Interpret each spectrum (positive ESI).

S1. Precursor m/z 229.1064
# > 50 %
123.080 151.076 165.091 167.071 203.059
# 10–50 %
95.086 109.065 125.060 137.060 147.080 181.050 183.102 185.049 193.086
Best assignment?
Likely formula C11H16O5 ([M+H]+, ion C11H17O5+). Elutes at 1.4 min.
Assigned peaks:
  95.086: C7H11+ loss of C4H6O5
  109.065: C7H9O+ loss of C4H8O4
  125.060: C7H9O2+ loss of C4H8O3
  137.060: C8H9O2+ loss of C3H8O3
  147.080: C10H11O+ loss of CH6O4
  151.076: C9H11O2+ loss of C2H6O3
  165.091: C10H13O2+ loss of CH2O2 + H2O
  167.071: C9H11O3+ loss of C2H6O2
  181.050: C9H9O4+ loss of C2H8O
  183.102: C10H15O3+ loss of CH2O2
  193.086: C11H13O3+ loss of 2 H2O

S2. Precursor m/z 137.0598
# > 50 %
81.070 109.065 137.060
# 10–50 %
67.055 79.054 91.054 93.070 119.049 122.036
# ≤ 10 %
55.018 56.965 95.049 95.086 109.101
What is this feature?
Composition C8H9O2+; not identified further. Elutes at 1.5 min.
Assigned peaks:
  55.018: C3H3O+ loss of C5H6O
  67.055: C5H7+ loss of C3H2O2
  79.054: C6H7+ loss of C2H2O2
  81.070: C6H9+ loss of C2O2
  91.054: C7H7+ loss of CH2O2
  93.070: C7H9+ loss of CO2
  95.049: C6H7O+ loss of C2H2O
  109.065: C7H9O+ loss of CO
  119.049: C8H7O+ loss of H2O
  122.036: C7H6O2+•
  137.060: C8H9O2+ precursor

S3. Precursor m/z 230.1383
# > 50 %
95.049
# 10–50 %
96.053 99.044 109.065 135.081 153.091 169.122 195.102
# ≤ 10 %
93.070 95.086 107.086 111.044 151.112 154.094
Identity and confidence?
Likely formula C11H16O4 ([M+NH4]+, ion C11H20NO4+). Elutes at 1.7 min.
Assigned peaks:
  93.070: C7H9+ loss of C4H11NO4
  95.049: C6H7O+ loss of C5H13NO3
  95.086: C7H11+ loss of C4H9NO4
  99.044: C5H7O2+ loss of C6H13NO2
  107.086: C8H11+ loss of C3H9NO4
  109.065: C7H9O+ loss of C4H11NO3
  111.044: C6H7O2+ loss of C5H13NO2
  151.112: C10H15O+ loss of CH5NO3
  153.091: C9H13O2+ loss of C2H7NO2
  169.122: C10H17O2+ loss of CH3NO2
  195.102: C11H15O3+ loss of H2O + NH3

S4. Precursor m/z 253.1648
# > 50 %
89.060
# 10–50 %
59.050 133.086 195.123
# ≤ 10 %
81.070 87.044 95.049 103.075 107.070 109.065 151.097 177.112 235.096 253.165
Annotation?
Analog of Tetraethyleneglycol monobutyl ether (CCCCOCCOCCOCCOCCO); mass difference +1.9793, +O -CH2. Formula C11H24O6, [M+H]+. The formula is firmer than the structure. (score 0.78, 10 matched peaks). Elutes at 1.6 min.
Assigned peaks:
  59.050: C3H7O+ loss of C8H18O5
  87.044: C4H7O2+ loss of C7H18O4
  89.060: C4H9O2+ loss of C7H16O4
  103.075: C5H11O2+ loss of C6H14O4
  107.070: C4H11O3+ loss of C7H14O3
  133.086: C6H13O3+ loss of C5H12O3
  151.097: C6H15O4+ loss of C5H10O2
  177.112: C8H17O4+ loss of C3H8O2
  195.123: C8H19O5+ loss of C3H6O
  253.165: C11H25O6+ precursor

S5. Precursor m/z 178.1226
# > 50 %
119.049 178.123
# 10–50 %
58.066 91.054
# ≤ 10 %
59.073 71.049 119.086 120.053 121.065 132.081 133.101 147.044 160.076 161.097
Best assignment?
Composition C11H16NO+; not identified further. Elutes at 1.6 min.
Assigned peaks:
  58.066: C3H8N+ loss of C8H8O
  91.054: C7H7+ loss of C4H9NO
  119.049: C8H7O+ loss of C3H9N
  133.101: C10H13+ loss of CH3NO
  178.123: C11H16NO+ precursor
Candidates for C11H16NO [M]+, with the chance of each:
  (2-formylphenyl)methyl-trimethylazanium, C[N+](C)(C)Cc1ccccc1C=O, p=16%
  trimethyl(phenacyl)azanium, C[N+](C)(C)CC(=O)c1ccccc1, p=9%
  (3-formylphenyl)methyl-trimethylazanium, C[N+](C)(C)Cc1cccc(C=O)c1, p=6%
  not listed, p=69%

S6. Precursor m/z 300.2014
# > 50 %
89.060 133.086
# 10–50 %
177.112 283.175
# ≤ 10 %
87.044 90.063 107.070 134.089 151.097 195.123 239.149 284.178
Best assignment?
[M+NH4]+ of C12H26O7: Hexaethylene glycol, OCCOCCOCCOCCOCCOCCO. Likely class: Organooxygen compounds. Elutes at 1.5 min.
Assigned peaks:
  89.060: C4H9O2+ (*CCOCCO)
  133.086: C6H13O3+ (*CCOCCOCCO)
  283.175: C12H27O7+ loss of NH3
Candidates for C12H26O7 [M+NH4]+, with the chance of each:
  Hexaethylene glycol, OCCOCCOCCOCCOCCOCCO, p=95%
  not listed, p=5%

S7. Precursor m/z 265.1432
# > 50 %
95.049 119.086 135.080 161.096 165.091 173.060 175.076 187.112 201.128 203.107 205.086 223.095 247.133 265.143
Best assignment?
Composition C15H21O4+; not identified further. Elutes at 1.5 min.
Assigned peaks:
  95.049: C6H7O+ loss of C9H14O3
  119.086: C9H11+ loss of C6H10O4
  161.096: C11H13O+ loss of C4H8O3
  165.091: C10H13O2+ loss of C5H8O2
  175.076: C11H11O2+ loss of C4H10O2
  187.112: C13H15O+ loss of C2H6O3
  201.128: C14H17O+ loss of CH2O2 + H2O
  203.107: C13H15O2+ loss of C2H6O2
  205.086: C12H13O3+ loss of C3H8O
  247.133: C15H19O3+ loss of H2O
  265.143: C15H21O4+ precursor

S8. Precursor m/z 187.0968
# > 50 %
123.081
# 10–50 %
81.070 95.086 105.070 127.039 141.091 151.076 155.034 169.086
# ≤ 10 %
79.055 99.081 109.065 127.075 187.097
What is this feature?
Likely formula C9H14O4 ([M+H]+, ion C9H15O4+). Elutes at 1.4 min.
Assigned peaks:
  79.055: C6H7+ loss of C3H8O4
  81.070: C6H9+ loss of C3H6O4
  95.086: C7H11+ loss of C2H4O4
  99.081: C6H11O+ loss of C3H4O3
  105.070: C8H9+ loss of CH6O4
  109.065: C7H9O+ loss of C2H6O3
  127.039: C6H7O3+ loss of C3H8O
  127.075: C7H11O2+ loss of C2H4O2
  141.091: C8H13O2+ loss of CH2O2
  151.076: C9H11O2+ loss of 2 H2O
  169.086: C9H13O3+ loss of H2O
  187.097: C9H15O4+ precursor

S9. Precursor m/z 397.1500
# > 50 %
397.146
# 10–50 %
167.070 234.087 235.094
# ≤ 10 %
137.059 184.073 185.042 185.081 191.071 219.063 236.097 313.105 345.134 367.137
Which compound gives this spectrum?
Likely formula C17H26O9 ([M+Na]+, ion C17H26NaO9+). Elutes at 1.8 min.
Assigned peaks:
  167.070: C9H11O3+
  185.042: C6H10NaO5+
  185.081: C9H13O4+
  191.071: C11H11O3+
  234.087: C11H15NaO4+•
  235.094: C11H16NaO4+ loss of C6H10O5
  367.137: C16H24NaO8+ loss of CH2O
  397.146: C17H26NaO9+ precursor
Candidates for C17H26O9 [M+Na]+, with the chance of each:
  Dihydrosyringin, COc1cc(CCCO)cc(OC)c1OC1OC(CO)C(O)C(O)C1O, p=23%
  not listed, p=77%

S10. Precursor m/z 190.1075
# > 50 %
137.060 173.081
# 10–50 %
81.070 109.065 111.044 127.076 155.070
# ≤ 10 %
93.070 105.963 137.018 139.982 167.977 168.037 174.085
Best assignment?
Composition C8H16NO4+; not identified further. Elutes at 1.3 min.
Assigned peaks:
  81.070: C6H9+ loss of C2H7NO4
  93.070: C7H9+ loss of CH7NO4
  109.065: C7H9O+ loss of CH7NO3
  111.044: C6H7O2+ loss of C2H9NO2
  127.076: C7H11O2+ loss of CH5NO2
  137.060: C8H9O2+ loss of 2 H2O + NH3
  155.070: C8H11O3+ loss of H2O + NH3
  173.081: C8H13O4+ loss of NH3

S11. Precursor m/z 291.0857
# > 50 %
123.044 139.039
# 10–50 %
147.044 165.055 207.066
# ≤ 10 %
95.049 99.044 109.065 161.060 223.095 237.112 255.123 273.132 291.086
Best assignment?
Level 2: epicatechin | C15H14O6 | [M+H]+ | Oc1cc(O)c2c(c1)OC(c1ccc(O)c(O)c1)C(O)C2 The isomer 3`,4,4`,5,7-Pentahydroxyflavan (Oc1cc(O)c2c(c1)OC(c1ccc(O)c(O)c1)CC2O) fits about as well. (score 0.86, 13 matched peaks). Elutes at 1.5 min.
Assigned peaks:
  95.049: C6H7O+ loss of C9H8O5
  123.044: C7H7O2+ loss of C8H8O4
  139.039: C7H7O3+ loss of C8H8O3
  147.044: C9H7O2+ loss of C6H8O4
  161.060: C10H9O2+ loss of C5H6O4
  165.055: C9H9O3+ loss of C6H6O3
  207.066: C11H11O4+ loss of C4H4O2
  291.086: C15H15O6+ precursor

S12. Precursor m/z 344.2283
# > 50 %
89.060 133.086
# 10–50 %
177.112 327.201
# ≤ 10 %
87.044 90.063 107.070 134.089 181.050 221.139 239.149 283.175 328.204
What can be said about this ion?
[M+NH4]+ of C14H30O8: heptaethylene glycol, OCCOCCOCCOCCOCCOCCOCCO. Likely class: Organooxygen compounds. Elutes at 1.8 min.
Assigned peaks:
  89.060: C4H9O2+ (*CCOCCO)
  133.086: C6H13O3+ (*CCOCCOCCO)
  177.112: C8H17O4+ (*CCOCCOCCOCCO)
  327.201: C14H31O8+ loss of NH3
Candidates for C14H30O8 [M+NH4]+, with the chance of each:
  heptaethylene glycol, OCCOCCOCCOCCOCCOCCOCCO, p=96%
  not listed, p=4%

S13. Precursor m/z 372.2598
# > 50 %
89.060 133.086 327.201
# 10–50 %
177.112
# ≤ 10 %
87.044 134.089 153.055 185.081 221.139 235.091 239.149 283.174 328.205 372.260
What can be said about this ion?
Likely formula C16H34O8 ([M+NH4]+, ion C16H38NO8+). Likely class: Organooxygen compounds. Elutes at 1.8 min.
Assigned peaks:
  89.060: C4H9O2+
  133.086: C6H13O3+
  177.112: C8H17O4+ loss of C8H21NO4
  185.081: C9H13O4+ loss of C7H25NO4
  239.149: C10H23O6+ loss of C6H15NO2
  327.201: C14H31O8+ loss of C2H7N
  372.260: C16H38NO8+ precursor
Candidates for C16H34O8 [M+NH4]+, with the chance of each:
  CCOCCOCCOCCOCCOCCOCCOCCO, p=20%
  not listed, p=80%

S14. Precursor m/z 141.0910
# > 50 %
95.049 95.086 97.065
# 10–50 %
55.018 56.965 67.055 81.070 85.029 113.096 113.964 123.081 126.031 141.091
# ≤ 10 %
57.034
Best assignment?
Composition C8H13O2+; not identified further. Elutes at 1.6 min.
Assigned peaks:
  55.018: C3H3O+ loss of C5H10O
  57.034: C3H5O+ loss of C5H8O
  67.055: C5H7+ loss of C3H6O2
  81.070: C6H9+ loss of C2H4O2
  85.029: C4H5O2+ loss of C4H8
  95.049: C6H7O+ loss of C2H6O
  95.086: C7H11+ loss of CH2O2
  97.065: C6H9O+ loss of C2H4O
  113.096: C7H13O+ loss of CO
  141.091: C8H13O2+ precursor

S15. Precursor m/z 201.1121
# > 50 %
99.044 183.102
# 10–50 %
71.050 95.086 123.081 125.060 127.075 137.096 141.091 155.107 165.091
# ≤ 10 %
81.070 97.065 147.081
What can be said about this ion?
Likely formula C10H16O4 ([M+H]+, ion C10H17O4+). Elutes at 1.5 min.
Assigned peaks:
  71.050: C4H7O+ loss of C6H10O3
  81.070: C6H9+ loss of C4H8O4
  95.086: C7H11+ loss of C3H6O4
  97.065: C6H9O+ loss of C4H8O3
  99.044: C5H7O2+ loss of C5H10O2
  125.060: C7H9O2+ loss of C3H8O2
  127.075: C7H11O2+ loss of C3H6O2
  137.096: C9H13O+ loss of CH2O2 + H2O
  141.091: C8H13O2+ loss of C2H4O2
  147.081: C10H11O+ loss of 3 H2O
  155.107: C9H15O2+ loss of CH2O2
  165.091: C10H13O2+ loss of 2 H2O
  183.102: C10H15O3+ loss of H2O
Candidates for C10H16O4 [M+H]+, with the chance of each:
  6,9-dioxo-decanoic acid, CC(=O)CCC(=O)CCCCC(=O)O, p=31%
  not listed, p=69%

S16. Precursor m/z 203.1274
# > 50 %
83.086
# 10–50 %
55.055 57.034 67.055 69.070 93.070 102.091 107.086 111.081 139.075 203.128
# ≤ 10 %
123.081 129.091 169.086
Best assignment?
Composition C10H19O4+; not identified further. Elutes at 1.8 min.
Assigned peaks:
  55.055: C4H7+ loss of C6H12O4
  57.034: C3H5O+ loss of C7H14O3
  67.055: C5H7+ loss of C5H12O4
  69.070: C5H9+ loss of C5H10O4
  83.086: C6H11+ loss of C4H8O4
  93.070: C7H9+ loss of C3H10O4
  107.086: C8H11+ loss of C2H8O4
  111.081: C7H11O+ loss of C3H8O3
  129.091: C7H13O2+ loss of C3H6O2
  139.075: C8H11O2+ loss of C2H8O2
  169.086: C9H13O3+ loss of CH6O
  203.128: C10H19O4+ precursor
Candidates, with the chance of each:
  O=C(CCCCCCO)OCC(O)CO as [M+H-H2O]+ (in silico), p=11%
  2,3-dihydroxypropyl hept-4-enoate, CCC=CCCC(=O)OCC(O)CO as [M+H]+, p=4%
  not listed, p=85%

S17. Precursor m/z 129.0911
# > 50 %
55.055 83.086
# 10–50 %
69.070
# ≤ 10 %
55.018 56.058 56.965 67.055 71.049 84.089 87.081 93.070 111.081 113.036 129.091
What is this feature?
Likely formula C7H12O2 ([M+H]+, ion C7H13O2+). Elutes at 1.8 min.
Assigned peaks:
  55.018: C3H3O+ loss of C4H10O
  55.055: C4H7+ loss of C3H6O2
  69.070: C5H9+ loss of C2H4O2
  83.086: C6H11+ loss of CH2O2
  111.081: C7H11O+ loss of H2O
  129.091: C7H13O2+ precursor
Candidates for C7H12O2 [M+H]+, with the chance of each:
  CCC1CCCC(=O)O1, p=4%
  4-butan-2-yloxetan-2-one, CCC(C)C1CC(=O)O1, p=4%
  CC1CCC(=O)OC1C, p=4%
  not listed, p=88%

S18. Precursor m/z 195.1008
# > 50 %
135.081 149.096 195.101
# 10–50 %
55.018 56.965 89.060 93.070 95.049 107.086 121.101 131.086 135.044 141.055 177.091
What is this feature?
Formula only (level 4): ion C11H15O3+; adduct uncertain. Elutes at 1.5 min.
Assigned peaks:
  55.018: C3H3O+ loss of C8H12O2
  93.070: C7H9+ loss of C4H6O3
  95.049: C6H7O+ loss of C5H8O2
  107.086: C8H11+ loss of C3H4O3
  131.086: C10H11+ loss of CH2O2 + H2O
  135.044: C8H7O2+ loss of C3H8O
  141.055: C7H9O3+ loss of C4H6
  149.096: C10H13O+ loss of CH2O2
  177.091: C11H13O2+ loss of H2O
  195.101: C11H15O3+ precursor

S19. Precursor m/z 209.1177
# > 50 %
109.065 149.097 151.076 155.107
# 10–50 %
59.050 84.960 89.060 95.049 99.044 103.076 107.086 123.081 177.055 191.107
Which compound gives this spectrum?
Composition C12H17O3+; not identified further. Elutes at 1.3 min.
Assigned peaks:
  59.050: C3H7O+ loss of C9H10O2
  95.049: C6H7O+ loss of C6H10O2
  99.044: C5H7O2+ loss of C7H10O
  103.076: C5H11O2+ loss of C7H6O
  107.086: C8H11+ loss of C4H6O3
  109.065: C7H9O+ loss of C5H8O2
  149.097: C10H13O+ loss of C2H4O2
  151.076: C9H11O2+ loss of C3H6O
  155.107: C9H15O2+ loss of C3H2O
  191.107: C12H15O2+ loss of H2O

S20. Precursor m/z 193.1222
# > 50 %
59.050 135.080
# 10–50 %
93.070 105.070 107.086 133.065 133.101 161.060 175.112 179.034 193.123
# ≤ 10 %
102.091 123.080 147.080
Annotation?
Composition C12H17O2+; not identified further. Elutes at 1.8 min.
Assigned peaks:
  59.050: C3H7O+ loss of C9H10O
  93.070: C7H9+ loss of C5H8O2
  105.070: C8H9+ loss of C4H8O2
  107.086: C8H11+ loss of C4H6O2
  133.065: C9H9O+ loss of C3H8O
  133.101: C10H13+ loss of C2H4O2
  147.080: C10H11O+ loss of C2H6O
  175.112: C12H15O+ loss of H2O
  193.123: C12H17O2+ precursor

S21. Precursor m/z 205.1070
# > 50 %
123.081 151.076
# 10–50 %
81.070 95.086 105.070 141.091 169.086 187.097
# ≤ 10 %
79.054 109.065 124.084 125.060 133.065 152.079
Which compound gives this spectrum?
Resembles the [M+H]+ spectrum of Hydroxysebacic acid (O=C(O)CCCCCCC(O)CC(=O)O, m/z 219.1227); the precursor differs by -CH2. Likely C9H16O5, observed as [M+H]+. The formula is firmer than the structure. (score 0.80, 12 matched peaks). Elutes at 1.5 min.
Assigned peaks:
  79.054: C6H7+ loss of C3H10O5
  81.070: C6H9+ loss of C3H8O5
  95.086: C7H11+ loss of C2H6O5
  105.070: C8H9+ loss of CH8O5
  109.065: C7H9O+ loss of C2H8O4
  133.065: C9H9O+ loss of H8O4
  141.091: C8H13O2+ loss of CH2O2 + H2O
  151.076: C9H11O2+ loss of 3 H2O
  169.086: C9H13O3+ loss of 2 H2O
  187.097: C9H15O4+ loss of H2O

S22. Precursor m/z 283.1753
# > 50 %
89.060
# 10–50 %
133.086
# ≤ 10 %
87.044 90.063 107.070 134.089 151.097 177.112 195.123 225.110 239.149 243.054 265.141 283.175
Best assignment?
Neutral formula C12H26O7 ([M+H]+); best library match Hexaethylene glycol, SMILES OCCOCCOCCOCCOCCOCCO. A positional isomer or stereoisomer could give the same spectrum. Belongs to Organic oxygen compounds > Organooxygen compounds. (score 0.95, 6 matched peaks). Elutes at 1.6 min.
Assigned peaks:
  87.044: C4H7O2+ loss of C8H20O5
  89.060: C4H9O2+ (*CCOCCO)
  133.086: C6H13O3+ (*CCOCCOCCO)
  151.097: C6H15O4+ (*OCCOCCOCCO)
  177.112: C8H17O4+ (*CCOCCOCCOCCO)
  195.123: C8H19O5+ (*OCCOCCOCCOCCO)
  239.149: C10H23O6+ loss of C2H4O
  283.175: C12H27O7+ precursor

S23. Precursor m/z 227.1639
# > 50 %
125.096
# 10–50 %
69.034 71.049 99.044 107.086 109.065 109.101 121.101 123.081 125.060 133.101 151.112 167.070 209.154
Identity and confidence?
Likely formula C13H22O3 ([M+H]+, ion C13H23O3+). Elutes at 1.6 min.
Assigned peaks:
  69.034: C4H5O+ loss of C9H18O2
  71.049: C4H7O+ loss of C9H16O2
  99.044: C5H7O2+ loss of C8H16O
  107.086: C8H11+ loss of C5H12O3
  109.065: C7H9O+ loss of C6H14O2
  109.101: C8H13+ loss of C5H10O3
  125.060: C7H9O2+ loss of C6H14O
  133.101: C10H13+ loss of C3H10O3
  151.112: C10H15O+ loss of C3H8O2
  209.154: C13H21O2+ loss of H2O

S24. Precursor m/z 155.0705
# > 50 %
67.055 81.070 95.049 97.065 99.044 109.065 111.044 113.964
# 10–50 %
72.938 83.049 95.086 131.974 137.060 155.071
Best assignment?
Composition C8H11O3+; not identified further. Elutes at 1.4 min.
Assigned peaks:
  67.055: C5H7+ loss of C3H4O3
  81.070: C6H9+ loss of C2H2O3
  83.049: C5H7O+ loss of C3H4O2
  95.049: C6H7O+ loss of C2H4O2
  97.065: C6H9O+ loss of C2H2O2
  99.044: C5H7O2+ loss of C3H4O
  109.065: C7H9O+ loss of CH2O2
  111.044: C6H7O2+ loss of C2H4O
  137.060: C8H9O2+ loss of H2O
  155.071: C8H11O3+ precursor

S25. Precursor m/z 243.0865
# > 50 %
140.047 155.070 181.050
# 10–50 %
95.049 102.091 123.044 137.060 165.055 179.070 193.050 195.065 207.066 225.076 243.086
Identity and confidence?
Likely formula C11H14O6 ([M+H]+, ion C11H15O6+). Likely class: Organooxygen compounds. Elutes at 1.4 min.
Assigned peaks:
  95.049: C6H7O+ loss of C5H8O5
  123.044: C7H7O2+ loss of C4H8O4
  137.060: C8H9O2+ loss of C3H6O4
  140.047: C7H8O3+•
  155.070: C8H11O3+ loss of C3H4O3
  165.055: C9H9O3+ loss of C2H6O3
  179.070: C10H11O3+ loss of CH2O2 + H2O
  181.050: C9H9O4+ loss of C2H6O2
  193.050: C10H9O4+ loss of CH6O2
  195.065: C10H11O4+ loss of CH4O2
  207.066: C11H11O4+ loss of 2 H2O
  225.076: C11H13O5+ loss of H2O
  243.086: C11H15O6+ precursor
Candidates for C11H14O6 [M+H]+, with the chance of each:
  2,3-dihydroxy-1-(4-hydroxy-3,5-dimethoxyphenyl)propan-1-one, COc1cc(C(=O)C(O)CO)cc(OC)c1O, p=48%
  methyl 2-hydroxy-2-(4-hydroxy-3,5-dimethoxyphenyl)acetate, COC(=O)C(O)c1cc(OC)c(O)c(OC)c1, p=4%
  not listed, p=48%

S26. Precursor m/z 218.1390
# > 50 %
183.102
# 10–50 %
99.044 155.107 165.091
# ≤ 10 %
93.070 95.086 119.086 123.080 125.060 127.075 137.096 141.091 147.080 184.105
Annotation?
Likely formula C10H16O4 ([M+NH4]+, ion C10H20NO4+). Elutes at 1.6 min.
Assigned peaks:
  99.044: C5H7O2+ loss of C5H13NO2
  125.060: C7H9O2+ loss of C3H11NO2
  127.075: C7H11O2+ loss of C3H9NO2
  137.096: C9H13O+ loss of CH7NO3
  141.091: C8H13O2+ loss of C2H7NO2
  155.107: C9H15O2+ loss of CH5NO2
  165.091: C10H13O2+ loss of 2 H2O + NH3
  183.102: C10H15O3+ loss of H2O + NH3
Candidates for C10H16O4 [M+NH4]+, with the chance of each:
  6,9-dioxo-decanoic acid, CC(=O)CCC(=O)CCCCC(=O)O, p=18%
  not listed, p=82%

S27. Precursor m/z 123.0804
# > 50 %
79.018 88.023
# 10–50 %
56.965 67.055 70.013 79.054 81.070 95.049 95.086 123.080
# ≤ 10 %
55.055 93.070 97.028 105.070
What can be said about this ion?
Likely formula C8H10O ([M+H]+, ion C8H11O+). Elutes at 1.8 min.
Assigned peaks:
  67.055: C5H7+ loss of C3H4O
  79.018: C5H3O+ loss of C3H8
  79.054: C6H7+ loss of C2H4O
  81.070: C6H9+ loss of C2H2O
  93.070: C7H9+ loss of CH2O
  95.049: C6H7O+ loss of C2H4
  95.086: C7H11+ loss of CO
  105.070: C8H9+ loss of H2O

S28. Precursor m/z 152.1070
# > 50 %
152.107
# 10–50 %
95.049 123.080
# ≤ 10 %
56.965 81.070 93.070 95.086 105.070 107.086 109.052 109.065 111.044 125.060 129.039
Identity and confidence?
Likely formula C9H13NO ([M+H]+, ion C9H14NO+). Elutes at 1.6 min.
Assigned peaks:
  81.070: C6H9+ loss of C3H5NO
  93.070: C7H9+ loss of C2H5NO
  95.049: C6H7O+ loss of C3H7N
  95.086: C7H11+ loss of C2H3NO
  105.070: C8H9+ loss of CH5NO
  107.086: C8H11+ loss of CH3NO
  109.052: C6H7NO+•
  109.065: C7H9O+ loss of C2H5N
  152.107: C9H14NO+ precursor

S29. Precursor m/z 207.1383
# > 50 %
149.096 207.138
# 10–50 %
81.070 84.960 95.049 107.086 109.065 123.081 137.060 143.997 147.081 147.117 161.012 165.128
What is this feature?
Composition C13H19O2+; not identified further. Elutes at 1.4 min.
Assigned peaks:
  81.070: C6H9+ loss of C7H10O2
  95.049: C6H7O+ loss of C7H12O
  107.086: C8H11+ loss of C5H8O2
  109.065: C7H9O+ loss of C6H10O
  137.060: C8H9O2+ loss of C5H10
  147.081: C10H11O+ loss of C3H8O
  147.117: C11H15+ loss of C2H4O2
  149.096: C10H13O+ loss of C3H6O
  165.128: C11H17O+ loss of C2H2O
  207.138: C13H19O2+ precursor

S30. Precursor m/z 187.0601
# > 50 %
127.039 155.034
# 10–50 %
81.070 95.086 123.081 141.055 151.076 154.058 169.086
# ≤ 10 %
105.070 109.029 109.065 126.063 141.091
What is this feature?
Likely formula C8H10O5 ([M+H]+, ion C8H11O5+). Elutes at 1.6 min.
Assigned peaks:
  81.070: C6H9+ loss of C2H2O5
  109.029: C6H5O2+ loss of C2H6O3
  109.065: C7H9O+ loss of CH2O4
  127.039: C6H7O3+ loss of C2H4O2
  141.055: C7H9O3+ loss of CH2O2
  155.034: C7H7O4+ loss of CH4O
Candidates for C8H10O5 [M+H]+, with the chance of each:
  methyl 2-(3-methoxy-5-oxo-2H-furan-2-yl)acetate, COC(=O)CC1OC(=O)C=C1OC, p=18%
  not listed, p=82%

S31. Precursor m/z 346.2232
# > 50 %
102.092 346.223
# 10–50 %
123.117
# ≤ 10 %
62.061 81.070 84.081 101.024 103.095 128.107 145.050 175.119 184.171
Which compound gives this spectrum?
Likely formula C17H31NO6 ([M+H]+, ion C17H32NO6+). Elutes at 1.3 min.
Assigned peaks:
  62.061: C2H8NO+
  81.070: C6H9+
  102.092: C5H12NO+
  123.117: C9H15+
  128.107: C7H14NO+
  145.050: C6H9O4+
  346.223: C17H32NO6+ precursor
Candidates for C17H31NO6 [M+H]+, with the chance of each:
  CC1(C)CC(OC(=O)CCC(=O)OCCO)CC(C)(C)N1CCO (in silico), p=16%
  CC1(C)CC(OCCOC(=O)CCC(=O)O)CC(C)(C)N1CCO (in silico), p=5%
  not listed, p=79%

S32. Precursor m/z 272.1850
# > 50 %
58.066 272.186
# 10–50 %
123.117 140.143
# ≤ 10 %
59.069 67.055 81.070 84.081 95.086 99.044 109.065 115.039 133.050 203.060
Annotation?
Likely formula C14H25NO4 ([M+H]+, ion C14H26NO4+). Likely class: Fatty Acyls. Elutes at 1.8 min.
Assigned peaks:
  58.066: C3H8N+
  81.070: C6H9+ loss of C8H17NO4
  84.081: C5H10N+ loss of C9H16O4
  115.039: C5H7O3+ loss of C9H19NO
  123.117: C9H15+ loss of C5H11NO4
  140.143: C9H18N+ loss of C5H8O4
  272.186: C14H26NO4+ precursor
Candidates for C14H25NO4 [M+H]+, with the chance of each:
  COC(=O)CCC(=O)OC1CC(C)(C)NC(C)(C)C1, p=25%
  CC1(C)CC(OC(=O)CCCC(=O)O)CC(C)(C)N1, p=23%
  CC(CC(=O)OC1CC(C)(C)NC(C)(C)C1)C(=O)O, p=4%
  not listed, p=48%

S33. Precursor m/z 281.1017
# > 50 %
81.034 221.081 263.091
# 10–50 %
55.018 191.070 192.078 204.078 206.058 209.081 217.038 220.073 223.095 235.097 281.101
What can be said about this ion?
Composition C14H17O6+; not identified further. Elutes at 1.7 min.
Assigned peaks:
  55.018: C3H3O+
  81.034: C5H5O+
  191.070: C11H11O3+ loss of C3H6O3
  192.078: C11H12O3+•
  204.078: C12H12O3+•
  206.058: C11H10O4+•
  209.081: C11H13O4+ loss of C3H4O2
  220.073: C12H12O4+•
  221.081: C12H13O4+ loss of C2H4O2
  223.095: C12H15O4+ loss of C2H2O2
  235.097: C13H15O4+ loss of CH2O2
  263.091: C14H15O5+ loss of H2O
  281.101: C14H17O6+ precursor

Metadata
Organism: Homo sapiens
MS platform: Q Exactive
Sample: extract: ethanol-water (9:1); material: arm skin; clinical group: healthy; method: C18 positive ESI, Q Exactive
Project: Amerindians UrbanizationGradient
Accession: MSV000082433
